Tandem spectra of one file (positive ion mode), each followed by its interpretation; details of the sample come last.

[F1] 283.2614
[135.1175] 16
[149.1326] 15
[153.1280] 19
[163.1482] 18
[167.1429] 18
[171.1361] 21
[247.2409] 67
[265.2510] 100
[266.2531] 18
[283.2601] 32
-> The ion is C18H35O2+. Retention 6.5 min.
Peak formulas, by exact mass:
- 135.1175 = C10H15+
- 149.1326 = C11H17+
- 153.1280 = C10H17O+
- 167.1429 = C11H19O+
- 247.2409 = C18H31+ loss of 2 H2O
- 265.2510 = C18H33O+ loss of H2O
- 283.2601 = precursor

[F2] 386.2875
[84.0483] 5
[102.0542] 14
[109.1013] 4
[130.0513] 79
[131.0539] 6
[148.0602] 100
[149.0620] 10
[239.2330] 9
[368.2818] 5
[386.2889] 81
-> Level 2: C21H39NO5 | [M+H]+ | CCCCCCCCCCCCCCCC(=O)NC(CCC(=O)O)C(=O)O Branching and double-bond position are not determined by this spectrum. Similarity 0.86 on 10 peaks. Retention 6.5 min.
Peak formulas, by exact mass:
- 102.0542 = C4H8NO2+
- 109.1013 = C8H13+
- 130.0513 = C5H8NO3+
- 148.0602 = C5H10NO4+
- 386.2889 = precursor

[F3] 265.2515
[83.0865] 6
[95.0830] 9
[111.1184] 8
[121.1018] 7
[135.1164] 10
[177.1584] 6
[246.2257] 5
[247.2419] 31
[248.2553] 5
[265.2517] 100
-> The ion is C18H33O+. Retention 6.5 min.
Peak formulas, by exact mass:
- 83.0865 = C6H11+
- 111.1184 = C8H15+
- 121.1018 = C9H13+
- 135.1164 = C10H15+
- 247.2419 = C18H31+ loss of H2O
- 265.2517 = precursor

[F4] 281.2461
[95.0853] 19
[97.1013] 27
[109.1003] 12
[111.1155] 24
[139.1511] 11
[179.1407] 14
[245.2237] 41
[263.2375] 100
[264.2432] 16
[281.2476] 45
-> The ion is C18H33O2+. Class: Fatty Acyls. Retention 6.8 min.
Peak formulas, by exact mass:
- 95.0853 = C7H11+
- 97.1013 = C7H13+
- 109.1003 = C8H13+
- 111.1155 = C8H15+
- 263.2375 = C18H31O+ loss of H2O
- 281.2476 = precursor

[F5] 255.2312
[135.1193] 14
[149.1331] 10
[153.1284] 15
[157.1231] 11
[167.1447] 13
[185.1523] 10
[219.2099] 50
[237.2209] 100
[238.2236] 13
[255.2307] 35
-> The ion is C16H31O2+. Retention 7.2 min.
Peak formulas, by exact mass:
- 153.1284 = C10H17O+
- 157.1231 = C9H17O2+ loss of C7H14
- 167.1447 = C11H19O+ loss of C5H12O
- 185.1523 = C11H21O2+ loss of C5H10
- 219.2099 = C16H27+ loss of 2 H2O
- 237.2209 = C16H29O+ loss of H2O
- 255.2307 = precursor

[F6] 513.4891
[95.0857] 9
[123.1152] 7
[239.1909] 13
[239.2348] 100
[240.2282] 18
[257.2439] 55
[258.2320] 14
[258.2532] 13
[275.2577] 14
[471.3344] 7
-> The ion is C32H65O4+. Retention 7.6 min.
Peak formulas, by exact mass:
- 95.0857 = C7H11+
- 123.1152 = C9H15+
- 239.2348 = C16H31O+
- 275.2577 = C16H35O3+

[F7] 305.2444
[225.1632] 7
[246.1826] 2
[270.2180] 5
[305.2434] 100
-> The ion is C18H34NaO2+. This ion alone may not settle the call. Retention 7.8 min.

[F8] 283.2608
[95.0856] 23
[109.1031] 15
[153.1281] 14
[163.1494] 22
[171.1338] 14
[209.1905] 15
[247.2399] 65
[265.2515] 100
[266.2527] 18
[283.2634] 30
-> The ion is C18H35O2+. Retention 7.8 min.
Peak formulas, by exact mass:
- 95.0856 = C7H11+
- 153.1281 = C10H17O+
- 209.1905 = C14H25O+ loss of C4H10O
- 247.2399 = C18H31+ loss of 2 H2O
- 265.2515 = C18H33O+ loss of H2O
- 283.2634 = precursor

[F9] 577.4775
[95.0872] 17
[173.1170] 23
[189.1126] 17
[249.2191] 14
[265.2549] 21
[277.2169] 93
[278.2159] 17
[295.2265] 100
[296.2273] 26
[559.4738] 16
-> The ion is C36H65O5+. Retention 8.4 min.
Peak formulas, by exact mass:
- 95.0872 = C7H11+
- 173.1170 = C9H17O3+
- 189.1126 = C9H17O4+
- 249.2191 = C17H29O+
- 265.2549 = C18H33O+
- 277.2169 = C18H29O2+
- 295.2265 = C18H31O3+
- 559.4738 = C36H63O4+ loss of H2O

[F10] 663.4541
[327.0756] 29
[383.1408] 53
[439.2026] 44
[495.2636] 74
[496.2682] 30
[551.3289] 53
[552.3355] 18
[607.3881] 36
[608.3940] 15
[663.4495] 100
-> Level 3: C42H63O4P | [M+H]+ | Tris(2,4-di-tert-butylphenyl)phosphate or isomer | CC(C)(C)c1ccc(OP(=O)(Oc2ccc(C(C)(C)C)cc2C(C)(C)C)Oc2ccc(C(C)(C)C)cc2C(C)(C)C)c(C(C)(C)C)c1. Class: Organic acids and derivatives > Organic phosphoric acids and derivatives. Retention 8.9 min.
Peak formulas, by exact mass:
- 327.0756 = C18H16O4P+
- 383.1408 = C22H24O4P+
- 439.2026 = C26H32O4P+
- 495.2636 = C30H40O4P+
- 551.3289 = C34H48O4P+
- 607.3881 = C38H56O4P+ loss of C4H8
- 663.4495 = precursor

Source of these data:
Sample origin: Homo sapiens
Mass spectrometer: maXis
Preparation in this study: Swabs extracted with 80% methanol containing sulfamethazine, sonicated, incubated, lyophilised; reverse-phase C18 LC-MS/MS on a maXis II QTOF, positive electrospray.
Extract: 80% methanol
Method: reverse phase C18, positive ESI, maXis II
Clinical group: deceased
Material: skin swab
Treatment: decomposition of donor body outdoors
Project: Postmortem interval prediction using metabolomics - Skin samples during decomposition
